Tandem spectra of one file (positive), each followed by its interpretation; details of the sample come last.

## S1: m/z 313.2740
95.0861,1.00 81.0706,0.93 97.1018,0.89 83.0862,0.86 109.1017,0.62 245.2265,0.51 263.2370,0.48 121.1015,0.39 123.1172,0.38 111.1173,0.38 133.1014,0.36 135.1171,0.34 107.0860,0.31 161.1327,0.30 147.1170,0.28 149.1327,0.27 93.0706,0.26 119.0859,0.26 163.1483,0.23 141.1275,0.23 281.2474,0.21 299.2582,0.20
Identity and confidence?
The ion is C19H37O3+. Class: Fatty Acyls. Possibly formed in the source. Observed at 584 s.
Peak assignments: 81.0706 = C6H9+ | 83.0862 = C6H11+ | 93.0706 = C7H9+ | 95.0861 = C7H11+ | 97.1018 = C7H13+ | 107.0860 = C8H11+ | 109.1017 = C8H13+ | 111.1173 = C8H15+ | 119.0859 = C9H11+ loss of C10H26O3 | 121.1015 = C9H13+ loss of C10H24O3 | 123.1172 = C9H15+ loss of C10H22O3 | 133.1014 = C10H13+ loss of C9H24O3 | 135.1171 = C10H15+ loss of C9H22O3 | 141.1275 = C9H17O+ loss of C10H20O2 | 147.1170 = C11H15+ loss of C8H22O3 | 149.1327 = C11H17+ loss of C8H20O3 | 161.1327 = C12H17+ loss of C7H20O3 | 163.1483 = C12H19+ loss of C7H18O3 | 245.2265 = C18H29+ loss of CH8O3 | 263.2370 = C18H31O+ loss of CH6O2 | 281.2474 = C18H33O2+ loss of CH4O | 299.2582 = C18H35O3+ loss of CH2

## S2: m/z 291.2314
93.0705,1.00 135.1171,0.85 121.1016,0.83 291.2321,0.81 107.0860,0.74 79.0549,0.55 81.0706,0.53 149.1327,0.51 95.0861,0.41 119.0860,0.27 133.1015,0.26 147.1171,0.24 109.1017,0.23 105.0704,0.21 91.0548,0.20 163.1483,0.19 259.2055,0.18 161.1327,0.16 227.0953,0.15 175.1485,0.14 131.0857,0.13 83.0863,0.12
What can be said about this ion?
The ion is C19H31O2+. Class: Fatty Acyls. Observed at 585 s.
Peak assignments: 79.0549 = C6H7+ | 81.0706 = C6H9+ | 83.0863 = C6H11+ | 91.0548 = C7H7+ | 93.0705 = C7H9+ loss of C12H22O2 | 95.0861 = C7H11+ loss of C12H20O2 | 105.0704 = C8H9+ loss of C11H22O2 | 107.0860 = C8H11+ loss of C11H20O2 | 109.1017 = C8H13+ loss of C11H18O2 | 119.0860 = C9H11+ loss of C10H20O2 | 121.1016 = C9H13+ loss of C10H18O2 | 131.0857 = C10H11+ loss of C9H20O2 | 133.1015 = C10H13+ loss of C9H18O2 | 135.1171 = C10H15+ loss of C9H16O2 | 147.1171 = C11H15+ loss of C8H16O2 | 149.1327 = C11H17+ loss of C8H14O2 | 161.1327 = C12H17+ loss of C7H14O2 | 163.1483 = C12H19+ loss of C7H12O2 | 175.1485 = C13H19+ loss of C6H12O2 | 259.2055 = C18H27O+ loss of CH4O | 291.2321 = C19H31O2+ precursor

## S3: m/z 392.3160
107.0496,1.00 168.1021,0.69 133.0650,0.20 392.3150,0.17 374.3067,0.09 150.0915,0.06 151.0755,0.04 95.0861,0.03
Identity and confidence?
Likely formula C24H41NO3 ([M+H]+, ion C24H42NO3+). Class: Benzene and substituted derivatives. Observed at 586 s.
Peak assignments: 107.0496 = C7H7O+ | 133.0650 = C9H9O+ | 150.0915 = C9H12NO+ | 151.0755 = C9H11O2+ | 168.1021 = C9H14NO2+ | 374.3067 = C24H40NO2+ loss of H2O | 392.3150 = C24H42NO3+ precursor
Candidates for C24H41NO3 [M+H]+, with the chance of each: CCCCCCCCCCCCCCC(=O)NC(CO)Cc1ccc(O)cc1 (in silico): 0.16 | other: 0.84

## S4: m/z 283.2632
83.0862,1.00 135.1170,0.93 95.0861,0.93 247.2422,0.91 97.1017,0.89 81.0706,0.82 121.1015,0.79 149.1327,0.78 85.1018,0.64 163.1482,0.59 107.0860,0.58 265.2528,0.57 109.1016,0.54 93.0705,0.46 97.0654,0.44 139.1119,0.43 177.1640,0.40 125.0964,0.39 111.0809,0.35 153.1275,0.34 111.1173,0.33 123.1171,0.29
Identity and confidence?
The ion is C18H35O2+. Observed at 586 s.
Peak assignments: 81.0706 = C6H9+ | 83.0862 = C6H11+ | 85.1018 = C6H13+ loss of C12H22O2 | 93.0705 = C7H9+ loss of C11H26O2 | 95.0861 = C7H11+ loss of C11H24O2 | 97.0654 = C6H9O+ loss of C12H26O | 97.1017 = C7H13+ loss of C11H22O2 | 107.0860 = C8H11+ loss of C10H24O2 | 109.1016 = C8H13+ loss of C10H22O2 | 111.0809 = C7H11O+ loss of C11H24O | 111.1173 = C8H15+ loss of C10H20O2 | 121.1015 = C9H13+ loss of C9H22O2 | 123.1171 = C9H15+ loss of C9H20O2 | 125.0964 = C8H13O+ loss of C10H22O | 135.1170 = C10H15+ loss of C8H20O2 | 139.1119 = C9H15O+ loss of C9H20O | 149.1327 = C11H17+ loss of C7H18O2 | 153.1275 = C10H17O+ loss of C8H18O | 247.2422 = C18H31+ loss of 2 H2O | 265.2528 = C18H33O+ loss of H2O

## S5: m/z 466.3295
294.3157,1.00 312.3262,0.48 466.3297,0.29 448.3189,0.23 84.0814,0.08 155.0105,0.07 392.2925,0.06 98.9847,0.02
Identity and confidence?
Likely formula C23H48NO6P ([M+H]+, ion C23H49NO6P+). Class: Glycerophospholipids. Observed at 586 s.
Peak assignments: 84.0814 = C5H10N+ | 155.0105 = C3H8O5P+ | 294.3157 = C20H40N+ loss of C3H9O6P | 312.3262 = C20H42NO+ loss of C3H7O5P | 392.2925 = C20H43NO4P+ loss of C3H6O2 | 448.3189 = C23H47NO5P+ loss of H2O | 466.3297 = C23H49NO6P+ precursor

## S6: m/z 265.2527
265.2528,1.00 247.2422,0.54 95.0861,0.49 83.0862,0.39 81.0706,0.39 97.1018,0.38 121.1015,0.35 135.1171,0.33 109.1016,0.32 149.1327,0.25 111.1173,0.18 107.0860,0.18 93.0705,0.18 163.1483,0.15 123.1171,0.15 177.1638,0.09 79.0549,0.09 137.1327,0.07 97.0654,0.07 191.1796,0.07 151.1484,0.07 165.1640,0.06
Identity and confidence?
The ion is C18H33O+. Class: Fatty Acyls. Observed at 586 s.
Peak assignments: 79.0549 = C6H7+ loss of C12H26O | 81.0706 = C6H9+ loss of C12H24O | 83.0862 = C6H11+ loss of C12H22O | 93.0705 = C7H9+ loss of C11H24O | 95.0861 = C7H11+ loss of C11H22O | 97.0654 = C6H9O+ loss of C12H24 | 97.1018 = C7H13+ loss of C11H20O | 107.0860 = C8H11+ loss of C10H22O | 109.1016 = C8H13+ loss of C10H20O | 111.1173 = C8H15+ loss of C10H18O | 121.1015 = C9H13+ loss of C9H20O | 123.1171 = C9H15+ loss of C9H18O | 135.1171 = C10H15+ loss of C8H18O | 137.1327 = C10H17+ loss of C8H16O | 149.1327 = C11H17+ loss of C7H16O | 151.1484 = C11H19+ loss of C7H14O | 163.1483 = C12H19+ loss of C6H14O | 165.1640 = C12H21+ loss of C6H12O | 177.1638 = C13H21+ loss of C5H12O | 191.1796 = C14H23+ loss of C4H10O | 247.2422 = C18H31+ loss of H2O | 265.2528 = C18H33O+ precursor

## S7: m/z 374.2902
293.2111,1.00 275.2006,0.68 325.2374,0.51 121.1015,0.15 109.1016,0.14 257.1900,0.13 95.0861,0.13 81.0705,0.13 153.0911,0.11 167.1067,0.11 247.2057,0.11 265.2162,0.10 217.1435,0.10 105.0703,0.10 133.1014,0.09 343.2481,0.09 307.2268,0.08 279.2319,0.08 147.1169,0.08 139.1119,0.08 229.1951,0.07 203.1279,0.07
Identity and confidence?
Likely formula C20H36O5 ([M+NH4]+, ion C20H40NO5+). Observed at 587 s.
Peak assignments: 81.0705 = C6H9+ | 95.0861 = C7H11+ | 105.0703 = C8H9+ | 109.1016 = C8H13+ | 121.1015 = C9H13+ | 133.1014 = C10H13+ | 139.1119 = C9H15O+ | 147.1169 = C11H15+ | 153.0911 = C9H13O2+ | 167.1067 = C10H15O2+ | 203.1279 = C10H19O4+ loss of C10H21NO | 217.1435 = C11H21O4+ loss of C9H19NO | 229.1951 = C17H25+ loss of C3H15NO5 | 247.2057 = C17H27O+ loss of C3H13NO4 | 257.1900 = C18H25O+ loss of C2H15NO4 | 265.2162 = C17H29O2+ loss of C3H11NO3 | 275.2006 = C18H27O2+ loss of C2H13NO3 | 279.2319 = C18H31O2+ loss of C2H9NO3 | 293.2111 = C18H29O3+ loss of C2H11NO2 | 307.2268 = C19H31O3+ loss of CH9NO2 | 325.2374 = C19H33O4+ loss of CH7NO | 343.2481 = C19H35O5+ loss of CH5N

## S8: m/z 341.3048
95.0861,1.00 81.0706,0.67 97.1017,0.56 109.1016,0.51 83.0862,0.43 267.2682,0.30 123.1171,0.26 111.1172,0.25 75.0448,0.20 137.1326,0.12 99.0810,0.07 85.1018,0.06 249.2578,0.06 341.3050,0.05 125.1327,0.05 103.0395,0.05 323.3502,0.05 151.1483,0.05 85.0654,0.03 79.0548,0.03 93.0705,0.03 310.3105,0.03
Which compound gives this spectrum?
The ion is C21H41O3+. Class: Glycerolipids. Observed at 587 s.
Peak assignments: 75.0448 = C3H7O2+ | 81.0706 = C6H9+ | 83.0862 = C6H11+ | 85.1018 = C6H13+ | 95.0861 = C7H11+ | 97.1017 = C7H13+ | 99.0810 = C6H11O+ | 103.0395 = C4H7O3+ | 109.1016 = C8H13+ | 111.1172 = C8H15+ | 123.1171 = C9H15+ | 125.1327 = C9H17+ | 137.1326 = C10H17+ | 151.1483 = C11H19+ loss of C10H22O3 | 249.2578 = C18H33+ loss of C3H8O3 | 267.2682 = C18H35O+ loss of C3H6O2 | 341.3050 = C21H41O3+ precursor

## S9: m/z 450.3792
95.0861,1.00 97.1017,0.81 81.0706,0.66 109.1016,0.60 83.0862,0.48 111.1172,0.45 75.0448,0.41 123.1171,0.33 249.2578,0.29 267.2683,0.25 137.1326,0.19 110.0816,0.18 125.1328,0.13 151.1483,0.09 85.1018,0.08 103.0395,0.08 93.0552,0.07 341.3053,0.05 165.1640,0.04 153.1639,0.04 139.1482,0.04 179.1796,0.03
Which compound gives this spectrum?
Likely formula C24H48O6 ([M+NH4]+, ion C24H52NO6+). Observed at 587 s.
Peak assignments: 75.0448 = C3H7O2+ | 81.0706 = C6H9+ | 83.0862 = C6H11+ | 85.1018 = C6H13+ | 93.0552 = C3H9O3+ | 95.0861 = C7H11+ | 97.1017 = C7H13+ | 103.0395 = C4H7O3+ | 109.1016 = C8H13+ | 111.1172 = C8H15+ | 123.1171 = C9H15+ | 125.1328 = C9H17+ | 137.1326 = C10H17+ | 151.1483 = C11H19+ | 165.1640 = C12H21+ | 341.3053 = C21H41O3+ loss of C3H11NO3

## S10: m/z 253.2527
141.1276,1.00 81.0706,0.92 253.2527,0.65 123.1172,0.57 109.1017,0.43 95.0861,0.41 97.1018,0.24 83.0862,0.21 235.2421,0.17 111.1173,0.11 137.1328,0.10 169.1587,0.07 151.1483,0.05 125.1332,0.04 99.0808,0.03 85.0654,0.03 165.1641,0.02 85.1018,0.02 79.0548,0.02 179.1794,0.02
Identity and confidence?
The ion is C17H33O+. Observed at 594 s.
Peak assignments: 81.0706 = C6H9+ loss of C11H24O | 83.0862 = C6H11+ loss of C11H22O | 95.0861 = C7H11+ loss of C10H22O | 97.1018 = C7H13+ loss of C10H20O | 109.1017 = C8H13+ loss of C9H20O | 111.1173 = C8H15+ loss of C9H18O | 123.1172 = C9H15+ loss of C8H18O | 137.1328 = C10H17+ loss of C7H16O | 141.1276 = C9H17O+ loss of C8H16 | 151.1483 = C11H19+ loss of C6H14O | 169.1587 = C11H21O+ loss of C6H12 | 235.2421 = C17H31+ loss of H2O | 253.2527 = C17H33O+ precursor

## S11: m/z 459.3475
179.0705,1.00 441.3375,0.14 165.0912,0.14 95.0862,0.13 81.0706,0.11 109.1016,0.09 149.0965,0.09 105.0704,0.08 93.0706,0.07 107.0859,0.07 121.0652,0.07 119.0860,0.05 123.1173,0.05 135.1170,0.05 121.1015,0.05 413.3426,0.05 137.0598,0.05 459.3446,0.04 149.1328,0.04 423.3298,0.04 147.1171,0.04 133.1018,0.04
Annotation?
The ion is C29H47O4+. Observed at 597 s.
Peak assignments: 81.0706 = C6H9+ | 93.0706 = C7H9+ | 95.0862 = C7H11+ | 105.0704 = C8H9+ | 107.0859 = C8H11+ | 109.1016 = C8H13+ | 119.0860 = C9H11+ | 121.0652 = C8H9O+ | 121.1015 = C9H13+ | 123.1173 = C9H15+ | 135.1170 = C10H15+ | 137.0598 = C8H9O2+ | 147.1171 = C11H15+ | 149.0965 = C10H13O+ | 149.1328 = C11H17+ | 165.0912 = C10H13O2+ | 179.0705 = C10H11O3+ | 413.3426 = C28H45O2+ loss of CH2O2 | 441.3375 = C29H45O3+ loss of H2O | 459.3446 = C29H47O4+ precursor

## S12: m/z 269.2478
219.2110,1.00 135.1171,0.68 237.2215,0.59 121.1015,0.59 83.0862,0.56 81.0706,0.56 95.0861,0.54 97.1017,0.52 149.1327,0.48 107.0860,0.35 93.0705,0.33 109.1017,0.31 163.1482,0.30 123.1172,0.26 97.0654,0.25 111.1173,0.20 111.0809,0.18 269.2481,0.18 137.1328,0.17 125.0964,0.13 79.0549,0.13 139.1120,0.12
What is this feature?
The ion is C17H33O2+. Class: Fatty Acyls. Observed at 598 s.
Peak assignments: 79.0549 = C6H7+ loss of C11H26O2 | 81.0706 = C6H9+ loss of C11H24O2 | 83.0862 = C6H11+ loss of C11H22O2 | 93.0705 = C7H9+ loss of C10H24O2 | 95.0861 = C7H11+ loss of C10H22O2 | 97.0654 = C6H9O+ loss of C11H24O | 97.1017 = C7H13+ loss of C10H20O2 | 107.0860 = C8H11+ loss of C9H22O2 | 109.1017 = C8H13+ loss of C9H20O2 | 111.0809 = C7H11O+ loss of C10H22O | 111.1173 = C8H15+ loss of C9H18O2 | 121.1015 = C9H13+ loss of C8H20O2 | 123.1172 = C9H15+ loss of C8H18O2 | 125.0964 = C8H13O+ loss of C9H20O | 135.1171 = C10H15+ loss of C7H18O2 | 137.1328 = C10H17+ loss of C7H16O2 | 139.1120 = C9H15O+ loss of C8H18O | 219.2110 = C16H27+ loss of CH6O2 | 237.2215 = C16H29O+ loss of CH4O | 269.2481 = C17H33O2+ precursor
Candidates for C17H34O3 [M+H-H2O]+, with the chance of each: methyl 7-hydroxyhexadecanoate, CCCCCCCCCC(O)CCCCCC(=O)OC: 0.07 | methyl 10-hydroxyhexadecanoate, CCCCCCC(O)CCCCCCCCC(=O)OC: 0.07 | methyl 8-hydroxyhexadecanoate, CCCCCCCCC(O)CCCCCCC(=O)OC: 0.06 | methyl 6-hydroxyhexadecanoate, CCCCCCCCCCC(O)CCCCC(=O)OC: 0.05 | methyl 9-hydroxyhexadecanoate, CCCCCCCC(O)CCCCCCCC(=O)OC: 0.03 | other: 0.72

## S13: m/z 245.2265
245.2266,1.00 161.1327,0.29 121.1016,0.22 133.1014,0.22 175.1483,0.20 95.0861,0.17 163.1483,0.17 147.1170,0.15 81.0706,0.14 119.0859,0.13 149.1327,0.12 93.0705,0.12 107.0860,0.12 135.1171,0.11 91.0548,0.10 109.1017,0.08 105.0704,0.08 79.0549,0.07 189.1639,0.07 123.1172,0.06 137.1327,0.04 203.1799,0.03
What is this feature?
The ion is C18H29+. Observed at 599 s.
Peak assignments: 79.0549 = C6H7+ loss of C12H22 | 81.0706 = C6H9+ loss of C12H20 | 91.0548 = C7H7+ loss of C11H22 | 93.0705 = C7H9+ loss of C11H20 | 95.0861 = C7H11+ loss of C11H18 | 105.0704 = C8H9+ loss of C10H20 | 107.0860 = C8H11+ loss of C10H18 | 109.1017 = C8H13+ loss of C10H16 | 119.0859 = C9H11+ loss of C9H18 | 121.1016 = C9H13+ loss of C9H16 | 123.1172 = C9H15+ loss of C9H14 | 133.1014 = C10H13+ loss of C8H16 | 135.1171 = C10H15+ loss of C8H14 | 137.1327 = C10H17+ loss of C8H12 | 147.1170 = C11H15+ loss of C7H14 | 149.1327 = C11H17+ loss of C7H12 | 161.1327 = C12H17+ loss of C6H12 | 163.1483 = C12H19+ loss of C6H10 | 175.1483 = C13H19+ loss of C5H10 | 189.1639 = C14H21+ loss of C4H8 | 203.1799 = C15H23+ loss of C3H6 | 245.2266 = C18H29+ precursor

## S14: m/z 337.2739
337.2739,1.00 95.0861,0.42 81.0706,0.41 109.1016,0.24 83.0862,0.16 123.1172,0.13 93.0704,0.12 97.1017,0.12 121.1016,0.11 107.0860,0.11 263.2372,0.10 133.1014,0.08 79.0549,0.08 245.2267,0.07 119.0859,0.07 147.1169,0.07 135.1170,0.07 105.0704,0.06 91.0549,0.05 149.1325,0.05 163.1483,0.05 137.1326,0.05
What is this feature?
The ion is C21H37O3+. Observed at 600 s.
Peak assignments: 79.0549 = C6H7+ | 81.0706 = C6H9+ | 83.0862 = C6H11+ | 91.0549 = C7H7+ | 93.0704 = C7H9+ | 95.0861 = C7H11+ | 97.1017 = C7H13+ | 105.0704 = C8H9+ | 107.0860 = C8H11+ | 109.1016 = C8H13+ | 119.0859 = C9H11+ | 121.1016 = C9H13+ | 123.1172 = C9H15+ | 133.1014 = C10H13+ | 135.1170 = C10H15+ | 137.1326 = C10H17+ | 147.1169 = C11H15+ loss of C10H22O3 | 149.1325 = C11H17+ loss of C10H20O3 | 163.1483 = C12H19+ loss of C9H18O3 | 245.2267 = C18H29+ loss of C3H8O3 | 263.2372 = C18H31O+ loss of C3H6O2 | 337.2739 = C21H37O3+ precursor

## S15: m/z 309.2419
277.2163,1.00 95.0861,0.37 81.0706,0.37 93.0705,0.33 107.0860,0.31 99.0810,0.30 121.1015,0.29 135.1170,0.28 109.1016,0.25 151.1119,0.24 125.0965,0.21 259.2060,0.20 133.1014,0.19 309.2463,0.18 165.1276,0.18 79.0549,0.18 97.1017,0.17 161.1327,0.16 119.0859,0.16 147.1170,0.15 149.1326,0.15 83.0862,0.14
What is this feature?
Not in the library, but it fragments like FA 18:3;O offset by +14.0157 = +CH2. Likely C19H32O3, observed as [M+H]+. Most simply one more CH2 (methylated form or homolog), position undetermined. Treat the relationship as a lead only. Observed at 602 s.
Peak assignments: 79.0549 = C6H7+ | 81.0706 = C6H9+ | 83.0862 = C6H11+ | 93.0705 = C7H9+ | 95.0861 = C7H11+ | 97.1017 = C7H13+ | 99.0810 = C6H11O+ | 107.0860 = C8H11+ | 109.1016 = C8H13+ | 119.0859 = C9H11+ loss of C10H22O3 | 121.1015 = C9H13+ loss of C10H20O3 | 125.0965 = C8H13O+ loss of C11H20O2 | 133.1014 = C10H13+ loss of C9H20O3 | 135.1170 = C10H15+ loss of C9H18O3 | 147.1170 = C11H15+ loss of C8H18O3 | 149.1326 = C11H17+ loss of C8H16O3 | 151.1119 = C10H15O+ loss of C9H18O2 | 161.1327 = C12H17+ loss of C7H16O3 | 165.1276 = C11H17O+ loss of C8H16O2 | 277.2163 = C18H29O2+ loss of CH4O | 309.2463 = C19H33O3+ precursor

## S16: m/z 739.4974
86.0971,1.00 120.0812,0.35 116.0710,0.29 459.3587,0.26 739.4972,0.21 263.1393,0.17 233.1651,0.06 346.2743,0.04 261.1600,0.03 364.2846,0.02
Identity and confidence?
Likely formula C42H66N4O7 ([M+H]+, ion C42H67N4O7+). Class: Carboxylic acids and derivatives. Observed at 604 s.
Peak assignments: 86.0971 = C5H12N+ | 116.0710 = C5H10NO2+ | 120.0812 = C8H10N+ | 233.1651 = C14H21N2O+ | 263.1393 = C14H19N2O3+ | 346.2743 = C22H36NO2+ | 459.3587 = C28H47N2O3+ | 739.4972 = C42H67N4O7+ precursor
Candidates for C42H66N4O7 [M+H]+, with the chance of each: CCCCCC=CCC=CCCCCCCCC(=O)NC(C(=O)NC(C(=O)NC(Cc1ccccc1)C(=O)N1CCCC1C(=O)O)C(C)CC)C(C)O (in silico): 0.18 | other: 0.82

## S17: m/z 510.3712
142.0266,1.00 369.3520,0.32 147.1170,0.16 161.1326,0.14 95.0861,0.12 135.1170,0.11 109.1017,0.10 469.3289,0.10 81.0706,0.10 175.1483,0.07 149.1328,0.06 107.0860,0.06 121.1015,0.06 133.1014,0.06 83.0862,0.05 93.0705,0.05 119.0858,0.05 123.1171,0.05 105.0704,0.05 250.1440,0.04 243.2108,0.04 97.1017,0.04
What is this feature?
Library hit: CC(C)CCCC(C)C1CCC2C3CC=C4CC(OP(=O)(O)OCCN)CCC4(C)C3CCC12C; C29H52NO4P; [M+H]+. Observed at 606 s.
Peak assignments: 81.0706 = C6H9+ | 83.0862 = C6H11+ | 93.0705 = C7H9+ | 95.0861 = C7H11+ | 97.1017 = C7H13+ | 105.0704 = C8H9+ | 107.0860 = C8H11+ | 109.1017 = C8H13+ | 119.0858 = C9H11+ | 121.1015 = C9H13+ | 123.1171 = C9H15+ | 133.1014 = C10H13+ | 135.1170 = C10H15+ | 142.0266 = C2H9NO4P+ | 147.1170 = C11H15+ | 149.1328 = C11H17+ | 161.1326 = C12H17+ | 175.1483 = C13H19+ | 243.2108 = C18H27+ | 369.3520 = C27H45+ from *C1CCC2(C)C(=CCC3C2CCC2(C)C(C(C)CCCC(C)C)CCC32)C1

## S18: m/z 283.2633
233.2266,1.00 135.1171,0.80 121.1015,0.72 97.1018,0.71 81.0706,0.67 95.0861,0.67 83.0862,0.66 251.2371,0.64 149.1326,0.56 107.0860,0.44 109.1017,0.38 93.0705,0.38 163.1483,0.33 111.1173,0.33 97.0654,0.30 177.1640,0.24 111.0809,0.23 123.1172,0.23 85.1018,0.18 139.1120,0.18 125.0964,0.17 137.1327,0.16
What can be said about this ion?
The ion is C18H35O2+. Observed at 610 s.
Peak assignments: 81.0706 = C6H9+ | 83.0862 = C6H11+ | 85.1018 = C6H13+ loss of C12H22O2 | 93.0705 = C7H9+ loss of C11H26O2 | 95.0861 = C7H11+ loss of C11H24O2 | 97.0654 = C6H9O+ loss of C12H26O | 97.1018 = C7H13+ loss of C11H22O2 | 107.0860 = C8H11+ loss of C10H24O2 | 109.1017 = C8H13+ loss of C10H22O2 | 111.0809 = C7H11O+ loss of C11H24O | 111.1173 = C8H15+ loss of C10H20O2 | 121.1015 = C9H13+ loss of C9H22O2 | 123.1172 = C9H15+ loss of C9H20O2 | 125.0964 = C8H13O+ loss of C10H22O | 135.1171 = C10H15+ loss of C8H20O2 | 137.1327 = C10H17+ loss of C8H18O2 | 139.1120 = C9H15O+ loss of C9H20O | 149.1326 = C11H17+ loss of C7H18O2 | 233.2266 = C17H29+ loss of CH6O2 | 251.2371 = C17H31O+ loss of CH4O

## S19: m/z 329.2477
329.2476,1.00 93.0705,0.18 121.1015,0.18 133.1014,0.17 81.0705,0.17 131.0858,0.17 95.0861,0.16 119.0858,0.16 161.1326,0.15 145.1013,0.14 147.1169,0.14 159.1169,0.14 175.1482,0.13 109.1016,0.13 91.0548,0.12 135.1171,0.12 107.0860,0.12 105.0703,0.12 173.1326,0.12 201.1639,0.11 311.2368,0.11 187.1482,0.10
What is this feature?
The ion is C22H33O2+. Observed at 612 s.
Peak assignments: 81.0705 = C6H9+ | 91.0548 = C7H7+ | 93.0705 = C7H9+ | 95.0861 = C7H11+ | 105.0703 = C8H9+ | 107.0860 = C8H11+ | 109.1016 = C8H13+ | 119.0858 = C9H11+ | 121.1015 = C9H13+ | 131.0858 = C10H11+ loss of C12H22O2 | 133.1014 = C10H13+ loss of C12H20O2 | 135.1171 = C10H15+ loss of C12H18O2 | 145.1013 = C11H13+ loss of C11H20O2 | 147.1169 = C11H15+ loss of C11H18O2 | 159.1169 = C12H15+ loss of C10H18O2 | 161.1326 = C12H17+ loss of C10H16O2 | 173.1326 = C13H17+ loss of C9H16O2 | 175.1482 = C13H19+ loss of C9H14O2 | 187.1482 = C14H19+ loss of C8H14O2 | 201.1639 = C15H21+ loss of C7H12O2 | 311.2368 = C22H31O+ loss of H2O | 329.2476 = C22H33O2+ precursor

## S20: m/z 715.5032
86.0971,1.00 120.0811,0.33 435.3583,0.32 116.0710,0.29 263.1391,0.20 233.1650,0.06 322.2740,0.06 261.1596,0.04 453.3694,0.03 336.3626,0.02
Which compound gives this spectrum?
Likely formula C40H66N4O7 ([M+H]+, ion C40H67N4O7+). Observed at 616 s.
Peak assignments: 86.0971 = C5H12N+ | 116.0710 = C5H10NO2+ | 120.0811 = C8H10N+ | 233.1650 = C14H21N2O+ | 263.1391 = C14H19N2O3+ | 322.2740 = C20H36NO2+ | 435.3583 = C26H47N2O3+

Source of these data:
Species: Mus musculus
Acquired on: Q Exactive
Preparation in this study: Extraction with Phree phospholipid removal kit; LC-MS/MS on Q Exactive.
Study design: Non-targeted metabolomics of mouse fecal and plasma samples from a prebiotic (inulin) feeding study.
Material: feces
Treatment: inulin prebiotic
Extract: Phree phospholipid removal kit
Data set: Plasma and Fecal Samples
